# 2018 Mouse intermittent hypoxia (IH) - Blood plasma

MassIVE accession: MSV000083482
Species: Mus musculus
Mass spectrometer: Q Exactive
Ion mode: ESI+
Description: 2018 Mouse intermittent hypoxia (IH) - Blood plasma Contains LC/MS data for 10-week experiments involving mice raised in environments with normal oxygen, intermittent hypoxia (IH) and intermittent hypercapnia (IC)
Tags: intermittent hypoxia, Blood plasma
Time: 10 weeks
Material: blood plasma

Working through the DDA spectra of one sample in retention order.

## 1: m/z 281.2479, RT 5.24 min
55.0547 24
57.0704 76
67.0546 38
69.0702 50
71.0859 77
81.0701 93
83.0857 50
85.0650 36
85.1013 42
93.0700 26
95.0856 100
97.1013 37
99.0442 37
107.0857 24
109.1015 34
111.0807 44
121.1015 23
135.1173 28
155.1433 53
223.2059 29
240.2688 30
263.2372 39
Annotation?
Composition C18H33O2+; not identified further. Estimated probability 1.00.
Chance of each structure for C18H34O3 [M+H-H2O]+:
  0.30 10-Oxooctadecanoic acid, CCCCCCCCC(=O)CCCCCCCCC(=O)O
  0.03 FA 18:1+1O, CCCCCCCCC1OC1CCCCCCCC(=O)O
  0.67 not listed
Annotated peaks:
  55.0547: C4H7+
  57.0704: C4H9+
  67.0546: C5H7+
  69.0702: C5H9+
  71.0859: C5H11+
  81.0701: C6H9+
  83.0857: C6H11+ (C12H22O2 lost)
  85.0650: C5H9O+ (C13H24O lost)
  85.1013: C6H13+ (C12H20O2 lost)
  93.0700: C7H9+ (C11H24O2 lost)
  95.0856: C7H11+ (C11H22O2 lost)
  97.1013: C7H13+ (C11H20O2 lost)
  99.0442: C5H7O2+ (C13H26 lost)
  107.0857: C8H11+ (C10H22O2 lost)
  109.1015: C8H13+ (C10H20O2 lost)
  111.0807: C7H11O+ (C11H22O lost)
  121.1015: C9H13+ (C9H20O2 lost)
  135.1173: C10H15+ (C8H18O2 lost)
  155.1433: C10H19O+ (C8H14O lost)
  223.2059: C15H27O+ (C3H6O lost)
  263.2372: C18H31O+ (H2O lost)

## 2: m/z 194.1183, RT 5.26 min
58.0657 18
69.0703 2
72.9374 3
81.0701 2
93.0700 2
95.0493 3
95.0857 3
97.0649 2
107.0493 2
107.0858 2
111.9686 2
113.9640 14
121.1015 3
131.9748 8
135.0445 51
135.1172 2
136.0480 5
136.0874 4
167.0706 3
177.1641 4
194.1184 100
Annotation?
Composition C11H16NO2+; not identified further. Estimated probability 0.92.
Chance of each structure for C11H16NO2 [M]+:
  0.22 (4-carboxyphenyl)methyl-trimethylazanium, C[N+](C)(C)Cc1ccc(C(=O)O)cc1
  0.06 (3-carboxyphenyl)methyl-trimethylazanium, C[N+](C)(C)Cc1cccc(C(=O)O)c1
  0.72 not listed
Annotated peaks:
  58.0657: C3H8N+ (C8H8O2 lost)
  81.0701: C6H9+ (C5H7NO2 lost)
  95.0493: C6H7O+ (C5H9NO lost)
  95.0857: C7H11+ (C4H5NO2 lost)
  107.0493: C7H7O+ (C4H9NO lost)
  121.1015: C9H13+ (C2H3NO2 lost)
  135.0445: C8H7O2+ (C3H9N lost)
  194.1184: C11H16NO2+ precursor

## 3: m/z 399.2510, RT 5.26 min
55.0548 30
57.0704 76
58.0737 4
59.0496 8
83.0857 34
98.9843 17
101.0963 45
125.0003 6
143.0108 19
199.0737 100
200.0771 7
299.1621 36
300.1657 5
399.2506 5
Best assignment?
Best structure, with high confidence: Tri(butoxyethyl)phosphate, CCCCOCCOP(=O)(OCCOCCCC)OCCOCCCC (C18H39O7P, [M+H]+). Likely class: Organic phosphoric acids and derivatives. Estimated probability 0.97.
Chance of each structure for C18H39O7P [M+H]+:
  0.97 Tri(butoxyethyl)phosphate, CCCCOCCOP(=O)(OCCOCCCC)OCCOCCCC
  0.03 not listed
Annotated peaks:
  55.0548: C4H7+
  57.0704: C4H9+ (*CCCC)
  59.0496: C3H7O+
  83.0857: C6H11+
  98.9843: H4O4P+
  101.0963: C6H13O+ (*CCOCCCC)
  125.0003: C2H6O4P+
  143.0108: C2H8O5P+
  199.0737: C6H16O5P+
  299.1621: C12H28O6P+ (*OP(=O)(OCCOCCCC)OCCOCCCC)
  399.2506: C18H40O7P+ precursor

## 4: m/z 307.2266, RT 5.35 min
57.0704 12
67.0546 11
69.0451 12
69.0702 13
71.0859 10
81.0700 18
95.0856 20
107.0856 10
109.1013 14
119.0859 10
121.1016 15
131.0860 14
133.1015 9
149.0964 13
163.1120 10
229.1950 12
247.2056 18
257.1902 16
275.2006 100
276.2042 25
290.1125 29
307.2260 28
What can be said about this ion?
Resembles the [M+H-2H2O]+ spectrum of FA 18:2;O3 (m/z 293.2111); the precursor differs by +CH2. 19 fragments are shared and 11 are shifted. That gives C19H31O3+. The scaffold is a hypothesis.
Annotated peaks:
  67.0546: C5H7+
  69.0702: C5H9+
  81.0700: C6H9+
  95.0856: C7H11+
  107.0856: C8H11+
  109.1013: C8H13+ (C11H18O3 lost)
  119.0859: C9H11+ (C10H20O3 lost)
  121.1016: C9H13+ (C10H18O3 lost)
  131.0860: C10H11+ (C9H20O3 lost)
  133.1015: C10H13+ (C9H18O3 lost)
  149.0964: C10H13O+ (C9H18O2 lost)
  163.1120: C11H15O+ (C8H16O2 lost)
  229.1950: C17H25+ (C2H6O3 lost)
  247.2056: C17H27O+ (C2H4O2 lost)
  257.1902: C18H25O+ (CH6O2 lost)
  275.2006: C18H27O2+ (CH4O lost)
  307.2260: C19H31O3+ precursor

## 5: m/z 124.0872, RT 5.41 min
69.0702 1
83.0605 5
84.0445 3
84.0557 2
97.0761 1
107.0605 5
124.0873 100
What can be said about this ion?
Composition C6H10N3+; not identified further. Likely class: Diazines. Estimated probability 1.00.
Annotated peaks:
  69.0702: C5H9+ (CHN3 lost)
  83.0605: C4H7N2+ (C2H3N lost)
  84.0557: C3H6N3+ (C3H4 lost)
  97.0761: C5H9N2+ (HCN lost)
  107.0605: C6H7N2+ (NH3 lost)
  124.0873: C6H10N3+ precursor

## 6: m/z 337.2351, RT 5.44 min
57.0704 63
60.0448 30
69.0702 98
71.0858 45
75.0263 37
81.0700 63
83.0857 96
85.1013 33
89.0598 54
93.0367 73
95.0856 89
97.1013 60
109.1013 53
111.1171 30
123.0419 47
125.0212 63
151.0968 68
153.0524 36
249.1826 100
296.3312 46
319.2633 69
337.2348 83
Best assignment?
Composition C18H34NaO4+; not identified further. This ion alone may not settle the call. Estimated probability 0.92.
Annotated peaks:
  57.0704: C4H9+
  69.0702: C5H9+
  71.0858: C5H11+
  81.0700: C6H9+
  83.0857: C6H11+
  85.1013: C6H13+
  95.0856: C7H11+
  97.1013: C7H13+
  109.1013: C8H13+
  111.1171: C8H15+
  123.0419: C5H8NaO2+
  125.0212: C4H6NaO3+
  151.0968: C6H15O4+ (C12H19Na lost)
  153.0524: C6H10NaO3+ (C12H24O lost)
  249.1826: C14H26NaO2+ (C4H8O2 lost)
  337.2348: C18H34NaO4+ precursor

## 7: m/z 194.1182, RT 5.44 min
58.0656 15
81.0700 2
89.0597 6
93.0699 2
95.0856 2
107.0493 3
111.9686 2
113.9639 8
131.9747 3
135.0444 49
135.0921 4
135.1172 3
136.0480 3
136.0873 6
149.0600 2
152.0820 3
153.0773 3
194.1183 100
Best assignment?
Composition C11H16NO2+; not identified further. Estimated probability 1.00.
Chance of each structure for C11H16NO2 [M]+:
  0.41 (4-carboxyphenyl)methyl-trimethylazanium, C[N+](C)(C)Cc1ccc(C(=O)O)cc1
  0.59 not listed
Annotated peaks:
  58.0656: C3H8N+ (C8H8O2 lost)
  107.0493: C7H7O+ (C4H9NO lost)
  135.0444: C8H7O2+ (C3H9N lost)
  135.1172: C10H15+ (CHNO2 lost)
  149.0600: C9H9O2+ (C2H7N lost)
  194.1183: C11H16NO2+ precursor

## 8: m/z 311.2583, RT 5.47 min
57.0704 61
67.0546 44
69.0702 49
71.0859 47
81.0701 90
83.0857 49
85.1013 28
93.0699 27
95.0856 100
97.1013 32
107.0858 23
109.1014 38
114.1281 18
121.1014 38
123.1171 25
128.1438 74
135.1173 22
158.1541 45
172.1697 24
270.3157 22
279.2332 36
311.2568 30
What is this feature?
Composition C19H35O3+; not identified further. Estimated probability 1.00.
Annotated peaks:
  57.0704: C4H9+
  67.0546: C5H7+
  69.0702: C5H9+
  71.0859: C5H11+
  81.0701: C6H9+
  83.0857: C6H11+
  85.1013: C6H13+
  93.0699: C7H9+
  95.0856: C7H11+
  97.1013: C7H13+
  107.0858: C8H11+
  109.1014: C8H13+
  121.1014: C9H13+ (C10H22O3 lost)
  123.1171: C9H15+ (C10H20O3 lost)
  135.1173: C10H15+ (C9H20O3 lost)
  279.2332: C18H31O2+ (CH4O lost)
  311.2568: C19H35O3+ precursor

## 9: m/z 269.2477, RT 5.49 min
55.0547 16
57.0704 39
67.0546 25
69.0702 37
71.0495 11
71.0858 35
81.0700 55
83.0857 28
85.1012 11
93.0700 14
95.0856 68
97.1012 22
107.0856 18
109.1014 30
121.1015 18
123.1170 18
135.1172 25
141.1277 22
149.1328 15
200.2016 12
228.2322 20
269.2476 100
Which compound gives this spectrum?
Level 3: related to FA 16:1, with +CH2 (+14.0157 Da). (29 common, 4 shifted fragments) Likely C17H32O2, observed as [M+H]+. Probably one more CH2 (methylated form or homolog); the site is not known. Treat the relationship as a lead only.
Annotated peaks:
  55.0547: C4H7+
  57.0704: C4H9+
  67.0546: C5H7+
  69.0702: C5H9+
  71.0495: C4H7O+ (C13H26O lost)
  71.0858: C5H11+ (C12H22O2 lost)
  81.0700: C6H9+ (C11H24O2 lost)
  83.0857: C6H11+ (C11H22O2 lost)
  85.1012: C6H13+ (C11H20O2 lost)
  93.0700: C7H9+ (C10H24O2 lost)
  95.0856: C7H11+ (C10H22O2 lost)
  97.1012: C7H13+ (C10H20O2 lost)
  107.0856: C8H11+ (C9H22O2 lost)
  109.1014: C8H13+ (C9H20O2 lost)
  121.1015: C9H13+ (C8H20O2 lost)
  123.1170: C9H15+ (C8H18O2 lost)
  135.1172: C10H15+ (C7H18O2 lost)
  141.1277: C9H17O+ (C8H16O lost)
  269.2476: C17H33O2+ precursor

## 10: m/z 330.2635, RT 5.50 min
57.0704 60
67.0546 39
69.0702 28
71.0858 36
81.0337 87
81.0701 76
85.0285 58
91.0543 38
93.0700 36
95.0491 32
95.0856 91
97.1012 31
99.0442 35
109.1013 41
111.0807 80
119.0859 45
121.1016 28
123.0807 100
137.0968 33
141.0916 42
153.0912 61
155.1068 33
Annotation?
Tentative composition C18H36NO4+. This ion alone may not settle the call. Estimated probability 0.57.
Annotated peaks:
  57.0704: C4H9+
  67.0546: C5H7+
  69.0702: C5H9+
  71.0858: C5H11+
  81.0337: C5H5O+
  81.0701: C6H9+
  85.0285: C4H5O2+
  91.0543: C7H7+
  93.0700: C7H9+
  95.0491: C6H7O+
  95.0856: C7H11+
  97.1012: C7H13+
  99.0442: C5H7O2+
  109.1013: C8H13+
  111.0807: C7H11O+
  119.0859: C9H11+
  121.1016: C9H13+
  123.0807: C8H11O+
  137.0968: C9H13O+ (C9H23NO3 lost)
  141.0916: C8H13O2+ (C10H23NO2 lost)
  153.0912: C9H13O2+ (C9H23NO2 lost)
  155.1068: C9H15O2+ (C9H21NO2 lost)

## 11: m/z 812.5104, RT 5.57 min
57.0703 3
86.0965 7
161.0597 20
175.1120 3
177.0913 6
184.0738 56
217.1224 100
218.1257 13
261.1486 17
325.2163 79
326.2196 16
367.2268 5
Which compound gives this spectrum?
Not annotated.

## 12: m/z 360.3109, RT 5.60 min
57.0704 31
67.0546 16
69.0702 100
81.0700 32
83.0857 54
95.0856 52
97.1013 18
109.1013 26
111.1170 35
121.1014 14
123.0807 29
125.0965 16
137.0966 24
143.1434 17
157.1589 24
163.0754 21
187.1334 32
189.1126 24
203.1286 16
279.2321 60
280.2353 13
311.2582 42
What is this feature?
C20H42NO4+; most likely C20H38O4 as [M+NH4]+. No structure assigned. Estimated probability 0.94.
Annotated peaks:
  57.0704: C4H9+
  67.0546: C5H7+
  69.0702: C5H9+
  81.0700: C6H9+
  83.0857: C6H11+
  95.0856: C7H11+
  97.1013: C7H13+
  109.1013: C8H13+
  111.1170: C8H15+
  121.1014: C9H13+
  123.0807: C8H11O+
  125.0965: C8H13O+
  137.0966: C9H13O+
  143.1434: C9H19O+
  157.1589: C10H21O+
  187.1334: C10H19O3+ (C10H23NO lost)
  189.1126: C9H17O4+ (C11H25N lost)
  203.1286: C10H19O4+ (C10H23N lost)
  279.2321: C18H31O2+ (C2H11NO2 lost)
  311.2582: C19H35O3+ (CH7NO lost)

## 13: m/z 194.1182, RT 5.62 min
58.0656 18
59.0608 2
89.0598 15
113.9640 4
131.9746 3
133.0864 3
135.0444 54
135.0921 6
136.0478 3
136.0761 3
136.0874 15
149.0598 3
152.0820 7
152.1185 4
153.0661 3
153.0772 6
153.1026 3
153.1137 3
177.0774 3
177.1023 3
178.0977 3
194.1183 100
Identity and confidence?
Composition C11H16NO2+; not identified further. Estimated probability 1.00.
Chance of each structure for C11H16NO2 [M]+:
  0.41 (4-carboxyphenyl)methyl-trimethylazanium, C[N+](C)(C)Cc1ccc(C(=O)O)cc1
  0.59 not listed
Annotated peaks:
  58.0656: C3H8N+ (C8H8O2 lost)
  135.0444: C8H7O2+ (C3H9N lost)
  136.0761: C8H10NO+ (C3H6O lost)
  149.0598: C9H9O2+ (C2H7N lost)
  194.1183: C11H16NO2+ precursor

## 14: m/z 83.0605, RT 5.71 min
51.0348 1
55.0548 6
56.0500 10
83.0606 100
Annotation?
C4H7N2+; most likely C4H6N2 as [M+H]+. No structure assigned. Estimated probability 0.98.
Chance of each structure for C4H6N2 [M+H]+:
  0.18 Fomepizole, Cc1cn[nH]c1
  0.06 1-Methylimidazole, Cn1ccnc1
  0.05 2-Methylimidazole, Cc1ncc[nH]1
  0.71 not listed
Annotated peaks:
  56.0500: C3H6N+ (HCN lost)
  83.0606: C4H7N2+ precursor

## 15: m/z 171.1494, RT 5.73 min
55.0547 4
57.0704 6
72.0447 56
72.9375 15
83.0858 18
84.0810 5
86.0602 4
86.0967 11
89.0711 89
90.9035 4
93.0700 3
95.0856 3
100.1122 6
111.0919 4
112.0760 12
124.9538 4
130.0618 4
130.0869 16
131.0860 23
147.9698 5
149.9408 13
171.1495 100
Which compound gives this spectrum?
C9H19N2O+; most likely C9H18N2O as [M+H]+. No structure assigned. Estimated probability 0.98.
Annotated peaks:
  55.0547: C4H7+ (C5H12N2O lost)
  57.0704: C4H9+ (C5H10N2O lost)
  72.0447: C3H6NO+ (C6H13N lost)
  83.0858: C6H11+ (C3H8N2O lost)
  84.0810: C5H10N+ (C4H9NO lost)
  86.0602: C4H8NO+ (C5H11N lost)
  86.0967: C5H12N+ (C4H7NO lost)
  89.0711: C3H9N2O+ (C6H10 lost)
  100.1122: C6H14N+ (C3H5NO lost)
  111.0919: C6H11N2+ (C3H8O lost)
  112.0760: C6H10NO+ (C3H9N lost)
  171.1495: C9H19N2O+ precursor

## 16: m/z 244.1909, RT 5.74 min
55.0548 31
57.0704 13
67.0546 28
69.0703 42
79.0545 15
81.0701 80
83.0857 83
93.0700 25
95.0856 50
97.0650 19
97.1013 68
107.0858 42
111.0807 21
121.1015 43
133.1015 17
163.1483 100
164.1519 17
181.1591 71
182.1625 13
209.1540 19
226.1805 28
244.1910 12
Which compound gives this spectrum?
C13H26NO3+; most likely C13H25NO3 as [M+H]+. No structure assigned. Likely class: Fatty Acyls. Estimated probability 0.92.
Chance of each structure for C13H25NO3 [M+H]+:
  0.13 13-amino-13-oxotridecanoic acid, NC(=O)CCCCCCCCCCCC(=O)O (in silico)
  0.87 not listed
Annotated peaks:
  55.0548: C4H7+ (C9H19NO3 lost)
  57.0704: C4H9+ (C9H17NO3 lost)
  67.0546: C5H7+ (C8H19NO3 lost)
  69.0703: C5H9+ (C8H17NO3 lost)
  79.0545: C6H7+ (C7H19NO3 lost)
  81.0701: C6H9+ (C7H17NO3 lost)
  83.0857: C6H11+ (C7H15NO3 lost)
  93.0700: C7H9+ (C6H17NO3 lost)
  95.0856: C7H11+ (C6H15NO3 lost)
  97.0650: C6H9O+ (C7H17NO2 lost)
  97.1013: C7H13+ (C6H13NO3 lost)
  107.0858: C8H11+ (C5H15NO3 lost)
  111.0807: C7H11O+ (C6H15NO2 lost)
  121.1015: C9H13+ (C4H13NO3 lost)
  133.1015: C10H13+ (C3H13NO3 lost)
  163.1483: C12H19+ (CH7NO3 lost)
  181.1591: C12H21O+ (CH5NO2 lost)
  209.1540: C13H21O2+ (H2O + NH3 lost)
  226.1805: C13H24NO2+ (H2O lost)
  244.1910: C13H26NO3+ precursor

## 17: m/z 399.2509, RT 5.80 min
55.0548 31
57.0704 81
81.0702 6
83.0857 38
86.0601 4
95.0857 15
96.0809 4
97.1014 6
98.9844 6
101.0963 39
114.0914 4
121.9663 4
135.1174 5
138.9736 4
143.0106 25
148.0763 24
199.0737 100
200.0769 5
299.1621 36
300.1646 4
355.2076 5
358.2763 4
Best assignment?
Best structure, with high confidence: Tri(butoxyethyl)phosphate, CCCCOCCOP(=O)(OCCOCCCC)OCCOCCCC (C18H39O7P, [M+H]+). Likely class: Organic phosphoric acids and derivatives. Estimated probability 0.93.
Chance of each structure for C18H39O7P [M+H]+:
  0.93 Tri(butoxyethyl)phosphate, CCCCOCCOP(=O)(OCCOCCCC)OCCOCCCC
  0.07 not listed
Annotated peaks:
  55.0548: C4H7+
  57.0704: C4H9+ (*CCCC)
  81.0702: C6H9+
  83.0857: C6H11+
  95.0857: C7H11+
  97.1014: C7H13+
  98.9844: H4O4P+
  101.0963: C6H13O+ (*CCOCCCC)
  135.1174: C10H15+
  143.0106: C2H8O5P+
  199.0737: C6H16O5P+
  299.1621: C12H28O6P+ (*OP(=O)(OCCOCCCC)OCCOCCCC)

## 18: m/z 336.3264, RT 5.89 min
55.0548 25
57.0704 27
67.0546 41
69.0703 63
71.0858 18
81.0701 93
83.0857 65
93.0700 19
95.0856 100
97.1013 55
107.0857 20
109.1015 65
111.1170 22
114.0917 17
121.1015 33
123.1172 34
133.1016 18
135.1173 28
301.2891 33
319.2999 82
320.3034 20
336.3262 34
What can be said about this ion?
C22H42NO+; most likely C22H41NO as [M+H]+. No structure assigned. Estimated probability 0.93.
Annotated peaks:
  55.0548: C4H7+
  57.0704: C4H9+
  67.0546: C5H7+
  69.0703: C5H9+
  71.0858: C5H11+
  81.0701: C6H9+
  83.0857: C6H11+
  93.0700: C7H9+
  95.0856: C7H11+
  97.1013: C7H13+
  107.0857: C8H11+
  109.1015: C8H13+
  111.1170: C8H15+
  114.0917: C6H12NO+
  121.1015: C9H13+
  123.1172: C9H15+
  133.1016: C10H13+
  135.1173: C10H15+
  301.2891: C22H37+ (H2O + NH3 lost)
  319.2999: C22H39O+ (NH3 lost)
  336.3262: C22H42NO+ precursor

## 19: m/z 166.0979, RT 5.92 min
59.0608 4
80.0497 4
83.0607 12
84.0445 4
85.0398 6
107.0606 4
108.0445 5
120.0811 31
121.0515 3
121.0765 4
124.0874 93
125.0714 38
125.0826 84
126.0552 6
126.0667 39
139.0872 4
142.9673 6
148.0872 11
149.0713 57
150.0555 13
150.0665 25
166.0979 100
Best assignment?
Composition C8H12N3O+; not identified further. Estimated probability 0.96.
Annotated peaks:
  80.0497: C5H6N+ (C3H6N2O lost)
  83.0607: C4H7N2+ (C4H5NO lost)
  84.0445: C4H6NO+ (C4H6N2 lost)
  85.0398: C3H5N2O+ (C5H7N lost)
  107.0606: C6H7N2+ (C2H5NO lost)
  108.0445: C6H6NO+ (C2H6N2 lost)
  121.0765: C7H9N2+ (CH3NO lost)
  124.0874: C6H10N3+ (C2H2O lost)
  125.0714: C6H9N2O+ (C2H3N lost)
  126.0667: C5H8N3O+ (C3H4 lost)
  139.0872: C7H11N2O+ (HCN lost)
  148.0872: C8H10N3+ (H2O lost)
  149.0713: C8H9N2O+ (NH3 lost)
  150.0665: C7H8N3O+ (CH4 lost)
  166.0979: C8H12N3O+ precursor

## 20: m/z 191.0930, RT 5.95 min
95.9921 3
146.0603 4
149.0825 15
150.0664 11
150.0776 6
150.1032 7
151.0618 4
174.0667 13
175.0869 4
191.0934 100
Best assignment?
Tentative composition C9H11N4O+. Estimated probability 0.62.
Annotated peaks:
  149.0825: C7H9N4+ (C2H2O lost)
  150.0664: C7H8N3O+ (C2H3N lost)
  151.0618: C6H7N4O+ (C3H4 lost)
  174.0667: C9H8N3O+ (NH3 lost)
  191.0934: C9H11N4O+ precursor

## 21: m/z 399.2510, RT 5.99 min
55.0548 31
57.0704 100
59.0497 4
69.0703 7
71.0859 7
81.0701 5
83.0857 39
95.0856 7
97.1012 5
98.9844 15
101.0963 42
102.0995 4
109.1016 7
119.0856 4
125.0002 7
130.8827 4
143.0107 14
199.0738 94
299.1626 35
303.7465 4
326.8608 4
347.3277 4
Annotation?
Best structure, with high confidence: Tri(butoxyethyl)phosphate, CCCCOCCOP(=O)(OCCOCCCC)OCCOCCCC (C18H39O7P, [M+H]+). Likely class: Organic phosphoric acids and derivatives. Estimated probability 0.95.
Chance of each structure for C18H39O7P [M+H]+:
  0.95 Tri(butoxyethyl)phosphate, CCCCOCCOP(=O)(OCCOCCCC)OCCOCCCC
  0.05 not listed
Annotated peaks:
  55.0548: C4H7+
  57.0704: C4H9+ (*CCCC)
  59.0497: C3H7O+
  69.0703: C5H9+
  71.0859: C5H11+
  81.0701: C6H9+
  83.0857: C6H11+
  95.0856: C7H11+
  97.1012: C7H13+
  98.9844: H4O4P+
  101.0963: C6H13O+ (*CCOCCCC)
  109.1016: C8H13+
  125.0002: C2H6O4P+
  143.0107: C2H8O5P+
  199.0738: C6H16O5P+
  299.1626: C12H28O6P+ (*OP(=O)(OCCOCCCC)OCCOCCCC)

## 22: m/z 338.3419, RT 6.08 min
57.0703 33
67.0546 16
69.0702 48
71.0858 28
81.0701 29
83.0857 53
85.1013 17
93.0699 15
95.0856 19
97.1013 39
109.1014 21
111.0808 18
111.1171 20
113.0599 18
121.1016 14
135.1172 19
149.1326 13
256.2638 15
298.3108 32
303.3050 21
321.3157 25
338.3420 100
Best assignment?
C22H43NO, [M+H]+: FA 22:1 amide or an isomer (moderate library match).
Annotated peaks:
  57.0703: C4H9+
  67.0546: C5H7+
  69.0702: C5H9+
  71.0858: C5H11+
  81.0701: C6H9+
  83.0857: C6H11+
  85.1013: C6H13+
  93.0699: C7H9+
  95.0856: C7H11+
  97.1013: C7H13+
  109.1014: C8H13+
  111.0808: C7H11O+
  111.1171: C8H15+
  121.1016: C9H13+
  135.1172: C10H15+
  149.1326: C11H17+ (C11H27NO lost)
  303.3050: C22H39+ (H2O + NH3 lost)
  321.3157: C22H41O+ (NH3 lost)
  338.3420: C22H44NO+ precursor

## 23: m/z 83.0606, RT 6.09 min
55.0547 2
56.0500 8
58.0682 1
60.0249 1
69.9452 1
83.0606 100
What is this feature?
C4H7N2+; most likely C4H6N2 as [M+H]+. No structure assigned. Estimated probability 0.98.
Chance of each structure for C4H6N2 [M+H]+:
  0.18 Fomepizole, Cc1cn[nH]c1
  0.09 1-Methylimidazole, Cn1ccnc1
  0.07 4-methylimidazole, Cc1cnc[nH]1
  0.66 not listed
Annotated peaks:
  56.0500: C3H6N+ (HCN lost)
  83.0606: C4H7N2+ precursor

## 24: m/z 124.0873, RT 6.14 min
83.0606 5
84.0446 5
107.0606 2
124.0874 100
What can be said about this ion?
Composition C6H10N3+; not identified further. Estimated probability 1.00.
Annotated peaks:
  83.0606: C4H7N2+ (C2H3N lost)
  107.0606: C6H7N2+ (NH3 lost)
  124.0874: C6H10N3+ precursor

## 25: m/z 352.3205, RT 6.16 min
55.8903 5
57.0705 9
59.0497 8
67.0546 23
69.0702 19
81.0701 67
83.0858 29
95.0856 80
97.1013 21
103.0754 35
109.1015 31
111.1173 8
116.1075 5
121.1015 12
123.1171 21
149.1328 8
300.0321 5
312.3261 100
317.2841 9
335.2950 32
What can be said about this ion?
Composition C22H42NO2+; not identified further. Estimated probability 0.98.
Annotated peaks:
  57.0705: C4H9+
  59.0497: C3H7O+
  67.0546: C5H7+
  69.0702: C5H9+
  81.0701: C6H9+
  83.0858: C6H11+
  95.0856: C7H11+
  97.1013: C7H13+
  103.0754: C5H11O2+
  109.1015: C8H13+
  111.1173: C8H15+
  121.1015: C9H13+
  123.1171: C9H15+
  149.1328: C11H17+
  317.2841: C22H37O+ (H2O + NH3 lost)
  335.2950: C22H39O2+ (NH3 lost)
